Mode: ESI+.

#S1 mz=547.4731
67.054 133 C5H7+ | 69.070 160 C5H9+ | 81.070 210 C6H9+ | 83.086 236 C6H11+ | 95.086 264 C7H11+ | 97.101 220 C7H13+ | 109.101 103 C8H13+ | 111.117 103 C8H15+ | 121.101 156 C9H13+ | 123.117 108 C9H15+ | 135.117 213 C10H15+ | 219.211 114 C16H27+ | 237.222 303 C16H29O+ | 547.473 1000 C35H63O4+ precursor
Which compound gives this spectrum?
The ion is C35H63O4+. Likely class: Glycerolipids.

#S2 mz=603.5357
69.070 193 C5H9+ | 81.070 221 C6H9+ | 83.086 124 C6H11+ | 95.086 379 C7H11+ | 97.102 109 C7H13+ | 109.101 202 C8H13+ | 111.117 53 C8H15+ | 135.117 182 C10H15+ | 146.952 61 | 247.242 66 C18H31+ | 265.254 203 C18H33O+ | 400.864 51 | 417.000 56 | 603.537 1000 C39H71O4+ precursor
What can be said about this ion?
Ion C39H71O4+, likely [M+H-H2O]+ of C39H72O5; structure open. Likely class: Glycerolipids.

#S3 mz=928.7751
184.073 1000 C5H15NO4P+ | 928.762 40
Which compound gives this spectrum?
Lipid PC 46:1 (C54H106NO8P, [M+H]+); chains and positions are not fixed.

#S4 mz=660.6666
72.972 33 | 252.270 33 | 264.269 574 C18H34N+ | 280.301 121 C19H38N+ | 282.281 38 | 287.764 31 | 292.300 1000 C20H38N+ | 310.311 167 C20H40NO+ | 350.233 34 | 516.384 33 | 642.657 48 C44H84NO+ (loss of H2O) | 660.665 108 C44H86NO2+ precursor
Identity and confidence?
The ion is C44H86NO2+. Likely class: Sphingolipids.

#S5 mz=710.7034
59.050 91 C3H7O+ | 60.045 358 C2H6NO+ | 342.334 108 | 357.941 103 | 692.691 1000 C45H90NO3+ (loss of H2O)
What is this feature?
Lipid Cer 45:0;O3 (C45H91NO4, [M+H]+); chains and positions are not fixed.

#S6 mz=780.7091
159.039 119 | 211.207 125 | 299.255 133 | 372.137 120 | 495.441 134 C31H59O4+ | 507.441 469 C32H59O4+ | 509.456 1000 C32H61O4+ | 521.455 504 C33H61O4+ | 523.473 411 C33H63O4+ | 535.471 653 C34H63O4+ | 549.490 154 C35H65O4+ | 551.304 118 | 563.504 133 C36H67O4+ | 706.936 117
Identity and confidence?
triacylglycerol; TG 45:1; C48H90O6; [M+NH4]+. Sum composition; the individual chains are not resolved.

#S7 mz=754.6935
69.992 131 C2NO2+ | 123.117 196 C9H15+ | 201.094 128 | 207.787 155 | 283.096 156 | 481.429 330 | 495.440 747 C31H59O4+ | 509.457 1000 C32H61O4+ | 523.470 274 | 537.487 150 C34H65O4+ | 578.322 188
Which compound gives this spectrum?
[M+NH4]+ of TG 43:0, C46H88O6 (rule-based lipid annotation).

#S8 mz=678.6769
252.269 51 C17H34N+ | 264.269 1000 C18H34N+ | 282.278 195 C18H36NO+ | 292.300 884 C20H38N+ | 310.311 142 C20H40NO+ | 660.664 160 C44H86NO2+ (loss of H2O)
What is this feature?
Fragments are those of a ceramide. Mass fits Cer 44:1;O2, C44H87NO3, as [M+H]+.

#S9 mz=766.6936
81.070 82 C6H9+ | 95.086 83 C7H11+ | 102.128 257 | 109.101 118 C8H13+ | 111.117 81 C8H15+ | 211.207 99 C14H27O+ | 257.209 81 | 285.243 89 C17H33O3+ | 467.410 125 C29H55O4+ | 493.427 603 C31H57O4+ | 495.441 1000 C31H59O4+ | 521.457 938 C33H61O4+ | 523.471 414 C33H63O4+ | 549.487 327 C35H65O4+
Which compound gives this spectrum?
The ion is C47H92NO6+. Likely class: Glycerolipids.

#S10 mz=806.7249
95.086 57 C7H11+ | 121.101 78 C9H13+ | 123.117 52 C9H15+ | 219.211 69 C16H27+ | 237.221 70 C16H29O+ | 299.258 216 C18H35O3+ | 313.275 80 C19H37O3+ | 521.454 189 | 533.453 143 | 535.473 1000 C34H63O4+ | 547.470 195 C35H63O4+ | 549.483 289 | 561.485 70 | 563.505 71 C36H67O4+
Identity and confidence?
triacylglycerol; TG 47:2; C50H92O6; [M+NH4]+.

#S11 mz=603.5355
69.070 84 C5H9+ | 81.070 169 C6H9+ | 83.086 220 C6H11+ | 95.086 239 C7H11+ | 97.101 164 C7H13+ | 109.101 156 C8H13+ | 135.117 209 C10H15+ | 149.133 49 C11H17+ | 197.081 69 C10H13O4+ | 247.243 78 C18H31+ | 265.252 71 C18H33O+ | 505.678 51 | 541.051 54 | 603.535 1000 C39H71O4+ precursor
What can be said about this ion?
Ion formula probably C39H71O4+.

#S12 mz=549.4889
57.070 110 C4H9+ | 67.055 70 C5H7+ | 69.070 60 C5H9+ | 71.086 47 C5H11+ | 81.070 230 C6H9+ | 83.086 105 C6H11+ | 95.085 307 C7H11+ | 97.101 194 C7H13+ | 109.101 186 C8H13+ | 123.117 75 C9H15+ | 179.186 43 | 211.206 70 C14H27O+ | 218.770 46 | 549.490 1000 C35H65O4+ precursor
What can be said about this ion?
The ion is C35H65O4+. Likely class: Glycerolipids.

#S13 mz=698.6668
55.992 67 | 71.086 78 C5H11+ | 73.026 77 | 146.131 78 | 212.152 82 | 285.245 132 C20H31N+• | 286.909 93 | 313.275 1000 C19H37O3+ | 354.179 88 | 404.850 172 | 425.399 762 C27H53O3+ | 506.600 89 | 663.630 693 C43H83O4+ (loss of H2O + NH3)
Which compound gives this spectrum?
DG 16:0_24:0, C43H84O5, [M+NH4]+; diacylglycerol by its class-specific fragments.

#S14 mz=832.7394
59.050 137 C3H7O+ | 77.030 135 | 81.070 251 C6H9+ | 93.070 164 C7H9+ | 166.086 173 C9H12NO2+ | 258.950 193 | 464.282 159 | 533.455 269 C34H61O4+ | 535.469 233 | 547.469 179 | 561.488 1000 C36H65O4+ | 575.503 271 C37H67O4+ | 736.182 208
Which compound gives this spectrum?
Lipid: TG 49:3 (C52H94O6, [M+NH4]+).

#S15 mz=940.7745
164.214 38 | 184.073 1000 C5H15NO4P+ | 353.947 39 | 482.015 41 | 639.474 44 C37H68O6P+
Identity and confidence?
The ion is C55H107NO8P+. Likely class: Glycerophospholipids.

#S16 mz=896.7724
81.070 112 C6H9+ | 95.086 120 C7H11+ | 109.102 95 C8H13+ | 174.919 71 | 204.898 94 | 283.693 78 | 423.155 81 | 517.490 71 | 599.503 1000 C39H67O4+ | 660.291 80 | 700.709 82 | 754.606 75
What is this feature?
Lipid: TG 54:6 (C57H98O6, [M+NH4]+).

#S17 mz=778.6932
59.050 156 C3H7O+ | 116.143 1000 | 172.182 66 | 182.930 79 | 218.859 83 | 240.140 70 | 507.441 424 C32H59O4+ | 521.455 131 C33H61O4+
Identity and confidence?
The ion is C48H92NO6+. Likely class: Glycerolipids.

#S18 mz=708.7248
104.857 52 | 159.037 63 | 177.854 52 | 312.326 64 C20H42NO+ | 340.359 73 C22H46NO+ | 363.216 62 | 368.389 80 C24H50NO+ | 449.938 53 | 551.323 79 | 690.711 1000 C46H92NO2+ (loss of H2O)
What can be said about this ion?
Ion C46H94NO3+, likely [M+H]+ of C46H93NO3; structure open. Likely class: Sphingolipids.

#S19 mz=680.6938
60.045 56 C2H6NO+ | 157.988 35 | 312.326 162 C20H42NO+ | 330.336 53 C20H44NO2+ | 451.746 43 | 662.682 1000 C44H88NO2+ (loss of H2O)
Best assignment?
Ion C44H90NO3+, likely [M+H]+ of C44H89NO3; structure open. Likely class: Sphingolipids.

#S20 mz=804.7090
158.996 185 | 256.258 195 | 297.241 181 | 311.259 296 C19H35O3+ | 529.450 191 C34H59NO3+• | 533.457 1000 C34H61O4+ | 550.992 197 | 561.484 373
Best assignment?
Ion C50H94NO6+, likely [M+NH4]+ of C50H90O6; structure open. Likely class: Glycerolipids.

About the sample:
Species: Homo sapiens
MS platform: Thermo Q Exactive Orbitrap
Study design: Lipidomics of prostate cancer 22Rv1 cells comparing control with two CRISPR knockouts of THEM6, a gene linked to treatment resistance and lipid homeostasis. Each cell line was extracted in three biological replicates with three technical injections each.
Genotype: THEM6 knockout 1 (CRISPR)
Extract: butanol-methanol 1:1
Strain: 22Rv1
Material: prostate cancer cells
Sample: condition: 22rv1_T6_KO1
Project: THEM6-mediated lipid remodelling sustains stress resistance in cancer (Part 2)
